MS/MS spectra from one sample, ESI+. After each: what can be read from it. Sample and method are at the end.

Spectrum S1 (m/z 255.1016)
255.1011   13 C16H15O3+ (precursor)
237.1454   2
219.1366   3
210.0991   6
209.0963   100 C15H13O+
194.0726   5
177.0548   11 C10H9O3+
151.0867   3
135.0804   2
135.0442   6
131.0491   3 C9H7O+
130.0500   6
109.0649   2
105.0699   2
105.0336   69 C7H5O+
95.0492   4
84.0446   3
81.0702   3
Formula C16H14O3, ion [M+H]+. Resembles Ketoprofen (CC(C(=O)O)c1cccc(C(=O)c2ccccc2)c1) but not peak for peak; possibly an isomer. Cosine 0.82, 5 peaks. Retention 2.0 min.

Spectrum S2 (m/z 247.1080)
187.0967   7
137.0794   2
136.0759   100 C8H10NO+ from *NC(=O)Cc1ccccc1
130.0500   15 C5H8NO3+ from *C(CCC(N)=O)C(=O)O
129.0660   39 C5H9N2O2+
102.0551   7 C4H8NO2+
101.0711   7 C4H9N2O+
91.0544   68 C7H7+ benzyl/tropylium
86.0320   3
85.0286   42 C4H5O2+
84.0446   70 C4H6NO+
83.0606   10 C4H7N2+
60.0813   4 C3H10N+
C13H16N2O4, seen as [M+H-H2O]+; assigned to Phenylacetylglutamine, NC(=O)CCC(NC(=O)Cc1ccccc1)C(=O)O. Class: Carboxylic acids and derivatives. Retention 1.9 min.
Ranked candidates: Phenylacetylglutamine, NC(=O)CCC(NC(=O)Cc1ccccc1)C(=O)O as [M+H-H2O]+ (90%); Antineoplaston A10, O=C1CCC(NC(=O)Cc2ccccc2)C(=O)N1 as [M+H]+ (7%); other (3%)

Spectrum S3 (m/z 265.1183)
148.0605   5
147.0765   10 C5H11N2O3+ from *NC(CCC(N)=O)C(=O)O
136.0758   14 C8H10NO+ from *NC(=O)Cc1ccccc1
130.0500   100 C5H8NO3+ from *C(CCC(N)=O)C(=O)O
129.0659   11 C5H9N2O2+
102.0550   5 C4H8NO2+
101.0711   3 C4H9N2O+
91.0543   18 C7H7+ benzyl/tropylium
84.0446   21 C4H6NO+
83.0606   4 C4H7N2+
[M+H]+ of Phenylacetylglutamine (C13H16N2O4); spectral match. NC(=O)CCC(NC(=O)Cc1ccccc1)C(=O)O. Retention 2.0 min.

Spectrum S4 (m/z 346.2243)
346.2227   100 C17H32NO6+ (precursor)
229.1185   6
201.1234   48
187.1078   10
169.0858   6 C9H13O3+
167.1069   14 C10H15O2+
149.0963   19 C10H13O+
144.1020   6 C7H14NO2+
121.1013   21 C9H13+
107.0856   20 C8H11+
105.0701   4 C8H9+
100.0758   10 C5H10NO+
97.0649   7 C6H9O+
93.0700   10 C7H9+
86.0966   24 C5H12N+
85.0286   75 C4H5O2+
81.0701   5 C6H9+
79.0545   8 C6H7+
72.0812   11 C4H10N+
71.0495   7 C4H7O+
60.0813   22 C3H10N+
57.0340   7 C3H5O+
CAR 10:1;O2, C17H31NO6, [M+H]+; acylcarnitine by its class-specific fragments. Only the carbons, unsaturation and extra oxygens of the chain are known. Retention 1.8 min.

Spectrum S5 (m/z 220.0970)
220.0964   17 C12H14NO3+ (precursor)
192.0656   14 C10H10NO3+
174.0914   12 C11H12NO+
167.1067   7
160.0759   10 C10H10NO+
149.0963   9 C10H13O+
145.0480   16
144.0446   100 C9H6NO+
137.0962   6 C9H13O+
136.0759   17 C8H10NO+
121.1012   7 C9H13+
119.0857   5 C9H11+
117.0700   6 C9H9+
107.0856   10 C8H11+
105.0336   17 C7H5O+
102.0551   38 C4H8NO2+
93.0701   4 C7H9+
91.0543   50 C7H7+
84.0446   46 C4H6NO+
83.0494   12 C5H7O+
74.0604   19 C3H8NO+
56.0500   9 C3H6N+
The ion is C12H14NO3+. Retention 2.1 min.

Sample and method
Organism: Homo sapiens
MS platform: Q Exactive
Preparation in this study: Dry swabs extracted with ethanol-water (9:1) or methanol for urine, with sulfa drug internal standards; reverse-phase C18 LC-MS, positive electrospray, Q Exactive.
Run details: method: C18 positive ESI, Q Exactive; extract: methanol; clinical group: healthy; material: urine
Data set: Amerindians UrbanizationGradient
